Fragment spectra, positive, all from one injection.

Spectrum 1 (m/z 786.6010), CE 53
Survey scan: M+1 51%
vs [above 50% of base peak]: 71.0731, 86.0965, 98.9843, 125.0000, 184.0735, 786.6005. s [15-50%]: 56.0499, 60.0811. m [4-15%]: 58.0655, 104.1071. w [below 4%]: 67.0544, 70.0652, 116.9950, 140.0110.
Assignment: [M+H]+ of PC 36:2, C44H84NO8P (rule-based lipid annotation). Retention time: 517 s.
Peaks:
- 786.6005: C44H85NO8P+ (precursor)
- 184.0735: C5H15NO4P+
- 125.0000: C2H6O4P+
- 104.1071: C5H14NO+
- 98.9843: H4O4P+
- 86.0965: C5H12N+
- 60.0811: C3H10N+
- 58.0655: C3H8N+
- 56.0499: C3H6N+

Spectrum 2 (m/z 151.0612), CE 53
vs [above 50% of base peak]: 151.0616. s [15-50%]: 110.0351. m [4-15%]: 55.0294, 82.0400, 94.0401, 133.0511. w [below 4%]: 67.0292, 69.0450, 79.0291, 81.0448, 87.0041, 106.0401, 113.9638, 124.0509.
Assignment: Ion formula C6H7N4O+; adduct and structure open. Likely class: Imidazopyrimidines. Retention time: 517 s.
Peaks:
- 151.0616: C6H7N4O+ (precursor)
- 133.0511: C6H5N4+
- 124.0509: C5H6N3O+
- 110.0351: C4H4N3O+
- 106.0401: C5H4N3+
- 94.0401: C4H4N3+
- 82.0400: C3H4N3+
- 81.0448: C4H5N2+
- 79.0291: C4H3N2+
- 69.0450: C3H5N2+
- 67.0292: C3H3N2+
- 55.0294: C2H3N2+

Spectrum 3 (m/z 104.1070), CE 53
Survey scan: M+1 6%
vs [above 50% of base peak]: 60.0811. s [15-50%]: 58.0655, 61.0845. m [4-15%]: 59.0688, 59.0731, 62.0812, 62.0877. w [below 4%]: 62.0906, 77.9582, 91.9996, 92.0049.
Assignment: Best structure, with high confidence: Choline, C[N+](C)(C)CCO (C5H14NO, [M]+). Retention time: 517 s.
Possible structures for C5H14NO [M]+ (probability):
- Choline, C[N+](C)(C)CCO: 0.94
- none of these: 0.06
Peaks:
- 60.0811: C3H10N+ protonated trimethylamine
- 58.0655: C3H8N+ dimethyliminium

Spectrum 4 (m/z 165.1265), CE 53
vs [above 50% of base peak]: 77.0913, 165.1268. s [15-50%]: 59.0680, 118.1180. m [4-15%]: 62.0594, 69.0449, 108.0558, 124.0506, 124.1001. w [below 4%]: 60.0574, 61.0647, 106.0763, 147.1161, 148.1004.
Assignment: Unassigned. Retention time: 517 s.

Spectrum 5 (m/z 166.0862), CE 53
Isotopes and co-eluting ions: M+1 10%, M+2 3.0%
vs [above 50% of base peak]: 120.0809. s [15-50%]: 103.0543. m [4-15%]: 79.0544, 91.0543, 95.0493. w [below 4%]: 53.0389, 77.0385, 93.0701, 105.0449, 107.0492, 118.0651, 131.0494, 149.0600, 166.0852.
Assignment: [M+H]+ of Phenylalanine (C9H11NO2); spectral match. NC(Cc1ccccc1)C(=O)O. Retention time: 520 s.
Peaks:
- 166.0852: C9H12NO2+ (precursor)
- 120.0809: C8H10N+ phenylalanine immonium
- 118.0651: C8H8N+
- 107.0492: C7H7O+
- 103.0543: C8H7+
- 95.0493: C6H7O+
- 93.0701: C7H9+
- 91.0543: C7H7+ benzyl/tropylium
- 79.0544: C6H7+
- 53.0389: C4H5+

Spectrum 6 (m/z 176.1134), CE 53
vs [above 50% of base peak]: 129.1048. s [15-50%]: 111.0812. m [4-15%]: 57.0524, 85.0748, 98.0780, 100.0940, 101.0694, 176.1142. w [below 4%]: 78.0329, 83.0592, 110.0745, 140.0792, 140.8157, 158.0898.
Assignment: No confident match or formula. Retention time: 521 s.

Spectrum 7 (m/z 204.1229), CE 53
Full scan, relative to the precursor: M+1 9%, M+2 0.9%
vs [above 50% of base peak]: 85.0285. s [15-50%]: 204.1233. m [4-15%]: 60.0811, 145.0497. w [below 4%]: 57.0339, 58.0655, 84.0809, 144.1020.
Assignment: Acetylcarnitine, C9H17NO4, [M+H]+, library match (level 2). SMILES C(CC(=O)[O-])(C[N+](C)(C)C)OC(C)=O. Retention time: 523 s.
Peaks:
- 204.1233: C9H18NO4+ (precursor)
- 145.0497: C6H9O4+
- 144.1020: C7H14NO2+
- 85.0285: C4H5O2+ acylcarnitine marker
- 84.0809: C5H10N+
- 60.0811: C3H10N+ protonated trimethylamine
- 58.0655: C3H8N+ dimethyliminium
- 57.0339: C3H5O+

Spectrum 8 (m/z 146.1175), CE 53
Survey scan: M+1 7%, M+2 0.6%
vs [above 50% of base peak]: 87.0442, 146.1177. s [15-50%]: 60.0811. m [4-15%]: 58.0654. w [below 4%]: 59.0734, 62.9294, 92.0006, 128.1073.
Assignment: Ion formula C7H16NO2+; adduct and structure open. Retention time: 523 s.
Peaks:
- 146.1177: C7H16NO2+ (precursor)
- 87.0442: C4H7O2+
- 60.0811: C3H10N+
- 58.0654: C3H8N+

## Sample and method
Acquired on: Thermo Q Exactive Orbitrap
Study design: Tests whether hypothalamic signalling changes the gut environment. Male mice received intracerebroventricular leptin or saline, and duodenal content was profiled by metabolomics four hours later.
Run type: pooled QC
Sample: treatment group: Quality Control; sample source: Quality Control; chromatography: HILIC; Merck SeQuant ZIC-HILIC (150 x 2.1 mm, 5 µm); material: Duodenum
Data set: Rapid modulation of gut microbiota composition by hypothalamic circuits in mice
